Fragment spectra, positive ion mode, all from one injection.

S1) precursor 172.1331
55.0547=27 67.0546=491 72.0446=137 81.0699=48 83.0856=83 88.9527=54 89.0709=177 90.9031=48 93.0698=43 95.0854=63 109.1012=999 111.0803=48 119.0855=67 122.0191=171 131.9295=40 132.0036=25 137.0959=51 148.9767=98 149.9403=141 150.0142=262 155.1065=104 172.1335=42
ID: Likely formula C9H14O2 ([M+NH4]+, ion C9H18NO2+). Retention time: 422 s.
Peak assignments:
- 67.0546 C5H7+
- 81.0699 C6H9+ (loss of C3H9NO2)
- 83.0856 C6H11+ (loss of C3H7NO2)
- 93.0698 C7H9+ (loss of C2H9NO2)
- 95.0854 C7H11+ (loss of C2H7NO2)
- 109.1012 C8H13+ (loss of CH5NO2)
- 111.0803 C7H11O+ (loss of C2H7NO)
- 119.0855 C9H11+ (loss of 2 H2O + NH3)
- 137.0959 C9H13O+ (loss of H2O + NH3)
- 155.1065 C9H15O2+ (loss of NH3)
- 172.1335 C9H18NO2+ precursor

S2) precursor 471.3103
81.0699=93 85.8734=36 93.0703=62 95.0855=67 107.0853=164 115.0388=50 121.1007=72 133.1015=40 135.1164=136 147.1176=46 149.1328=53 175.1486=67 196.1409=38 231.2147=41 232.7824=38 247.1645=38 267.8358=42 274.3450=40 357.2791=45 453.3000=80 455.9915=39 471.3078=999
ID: Ion formula probably C29H43O5+. Retention time: 430 s.
Peak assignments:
- 81.0699 C6H9+
- 93.0703 C7H9+
- 95.0855 C7H11+
- 107.0853 C8H11+
- 115.0388 C5H7O3+
- 121.1007 C9H13+
- 133.1015 C10H13+
- 135.1164 C10H15+
- 147.1176 C11H15+
- 149.1328 C11H17+
- 175.1486 C13H19+
- 357.2791 C24H37O2+
- 453.3000 C29H41O4+ (loss of H2O)
- 471.3078 C29H43O5+ precursor

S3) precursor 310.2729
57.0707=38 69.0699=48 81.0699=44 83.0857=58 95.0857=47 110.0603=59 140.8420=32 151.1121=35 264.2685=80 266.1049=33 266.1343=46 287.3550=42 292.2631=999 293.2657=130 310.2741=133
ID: Composition C19H36NO2+; not identified further. Retention time: 414 s.
Peak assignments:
- 69.0699 C5H9+
- 81.0699 C6H9+
- 83.0857 C6H11+
- 95.0857 C7H11+
- 110.0603 C6H8NO+
- 264.2685 C18H34N+ (loss of CH2O2)
- 292.2631 C19H34NO+ (loss of H2O)
- 310.2741 C19H36NO2+ precursor

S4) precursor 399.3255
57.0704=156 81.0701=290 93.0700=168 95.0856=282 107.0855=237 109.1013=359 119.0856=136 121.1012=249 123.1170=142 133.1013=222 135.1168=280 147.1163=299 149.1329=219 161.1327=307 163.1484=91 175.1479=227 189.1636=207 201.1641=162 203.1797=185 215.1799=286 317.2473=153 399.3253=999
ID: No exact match. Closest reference: ChenoDeoxyCholic acid, CC(CCC(=O)O)C1CCC2C3C(O)CC4CC(O)CCC4(C)C3CCC12C ([M+H-2H2O]+ 357.2788), shifted by +42.0470 (+C3H6). That gives C27H43O2+. The formula is firmer than the structure. Retention time: 393 s.
Peak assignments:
- 81.0701 C6H9+
- 93.0700 C7H9+
- 95.0856 C7H11+
- 107.0855 C8H11+
- 109.1013 C8H13+
- 119.0856 C9H11+
- 121.1012 C9H13+
- 123.1170 C9H15+
- 133.1013 C10H13+
- 135.1168 C10H15+
- 147.1163 C11H15+
- 149.1329 C11H17+
- 161.1327 C12H17+
- 163.1484 C12H19+
- 175.1479 C13H19+
- 189.1636 C14H21+
- 201.1641 C15H21+
- 203.1797 C15H23+
- 215.1799 C16H23+
- 317.2473 C21H33O2+ (loss of C6H10)
- 399.3253 C27H43O2+ precursor

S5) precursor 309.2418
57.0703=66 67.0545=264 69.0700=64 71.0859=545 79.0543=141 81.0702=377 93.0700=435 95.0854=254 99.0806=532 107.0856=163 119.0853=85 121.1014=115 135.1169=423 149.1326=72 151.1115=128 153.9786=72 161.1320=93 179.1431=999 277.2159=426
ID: Composition C19H33O3+; not identified further. Class: Fatty Acyls. Retention time: 440 s.
Peak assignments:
- 57.0703 C4H9+
- 67.0545 C5H7+
- 69.0700 C5H9+
- 71.0859 C5H11+
- 79.0543 C6H7+
- 81.0702 C6H9+
- 93.0700 C7H9+
- 95.0854 C7H11+
- 99.0806 C6H11O+
- 107.0856 C8H11+
- 119.0853 C9H11+
- 121.1014 C9H13+
- 135.1169 C10H15+
- 149.1326 C11H17+
- 151.1115 C10H15O+
- 161.1320 C12H17+
- 179.1431 C12H19O+
- 277.2159 C18H29O2+ (loss of CH4O)

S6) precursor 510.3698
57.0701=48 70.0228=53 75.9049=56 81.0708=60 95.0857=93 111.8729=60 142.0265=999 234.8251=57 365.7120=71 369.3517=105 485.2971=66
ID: Composition C29H53NO4P+; not identified further. Retention time: 464 s.
Ranked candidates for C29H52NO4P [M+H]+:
- CC(C)CCCC(C)C1CCC2C3CC=C4CC(OP(=O)(O)OCCN)CCC4(C)C3CCC12C 11%
- not listed 89%
Peak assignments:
- 57.0701 C4H9+
- 81.0708 C6H9+
- 95.0857 C7H11+
- 142.0265 C2H9NO4P+
- 369.3517 C27H45+

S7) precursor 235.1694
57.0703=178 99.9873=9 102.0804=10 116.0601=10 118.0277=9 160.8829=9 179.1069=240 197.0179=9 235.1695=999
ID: Likely formula C15H22O2 ([M+H]+, ion C15H23O2+). Retention time: 372 s.
Ranked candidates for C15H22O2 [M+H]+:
- 3,5-Ditert-butyl-4-hydroxybenzaldehyde, CC(C)(C)c1cc(C=O)cc(C(C)(C)C)c1O 49%
- 3,5-Di-tert-butylsalicylaldehyde, CC(C)(C)c1cc(C=O)c(O)c(C(C)(C)C)c1 7%
- 1-(4-butoxyphenyl)pentan-1-one, CCCCOc1ccc(C(=O)CCCC)cc1 5%
- not listed 39%
Peak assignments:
- 57.0703 C4H9+
- 179.1069 C11H15O2+ (loss of C4H8)
- 235.1695 C15H23O2+ precursor

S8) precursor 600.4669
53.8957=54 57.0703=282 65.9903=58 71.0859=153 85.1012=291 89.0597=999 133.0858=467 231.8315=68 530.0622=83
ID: Formula C30H62O10, ion [M+NH4]+. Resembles Polidocanol (C(COCCOCCOCCOCCO)OCCOCCOCCOCCOCCCCCCCCCCCC) but not peak for peak; possibly an isomer. The spectrum does not place double bonds or branches. Retention time: 415 s.
Peak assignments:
- 57.0703 C4H9+
- 71.0859 C5H11+
- 85.1012 C6H13+
- 89.0597 C4H9O2+
- 133.0858 C6H13O3+

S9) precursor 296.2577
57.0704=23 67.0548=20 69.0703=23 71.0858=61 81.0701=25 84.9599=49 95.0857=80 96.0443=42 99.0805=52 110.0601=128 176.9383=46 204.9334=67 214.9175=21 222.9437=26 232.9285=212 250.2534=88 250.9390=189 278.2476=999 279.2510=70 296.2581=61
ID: Composition C18H34NO2+; not identified further. Retention time: 398 s.
Peak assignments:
- 71.0858 C5H11+
- 95.0857 C7H11+
- 96.0443 C5H6NO+
- 99.0805 C6H11O+
- 110.0601 C6H8NO+
- 250.2534 C17H32N+ (loss of CH2O2)
- 278.2476 C18H32NO+ (loss of H2O)
- 296.2581 C18H34NO2+ precursor

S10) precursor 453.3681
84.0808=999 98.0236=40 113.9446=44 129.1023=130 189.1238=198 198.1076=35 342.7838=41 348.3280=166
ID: Likely formula C26H48N2O4 ([M+H]+, ion C26H49N2O4+). Class: Carboxylic acids and derivatives. Retention time: 427 s.
Peak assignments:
- 84.0808 C5H10N+
- 98.0236 C4H4NO2+
- 129.1023 C6H13N2O+
- 189.1238 C8H17N2O3+

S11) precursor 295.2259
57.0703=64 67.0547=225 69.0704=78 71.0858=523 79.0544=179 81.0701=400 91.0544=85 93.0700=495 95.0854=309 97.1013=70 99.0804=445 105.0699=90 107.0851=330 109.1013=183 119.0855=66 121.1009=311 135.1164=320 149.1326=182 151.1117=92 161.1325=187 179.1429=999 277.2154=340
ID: FA 18:3;O, C18H30O3, [M+H]+ (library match). Retention time: 384 s.
Peak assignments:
- 67.0547 C5H7+
- 69.0704 C5H9+
- 71.0858 C5H11+
- 79.0544 C6H7+
- 81.0701 C6H9+
- 91.0544 C7H7+
- 93.0700 C7H9+
- 95.0854 C7H11+
- 97.1013 C7H13+
- 99.0804 C6H11O+
- 105.0699 C8H9+
- 107.0851 C8H11+
- 109.1013 C8H13+
- 119.0855 C9H11+
- 121.1009 C9H13+
- 135.1164 C10H15+
- 149.1326 C11H17+
- 151.1117 C10H15O+
- 161.1325 C12H17+
- 179.1429 C12H19O+
- 277.2154 C18H29O2+ (loss of H2O)

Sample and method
Species: Rattus norvegicus
Mass spectrometer: maXis
Method: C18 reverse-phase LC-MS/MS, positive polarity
Material: feces
Dataset: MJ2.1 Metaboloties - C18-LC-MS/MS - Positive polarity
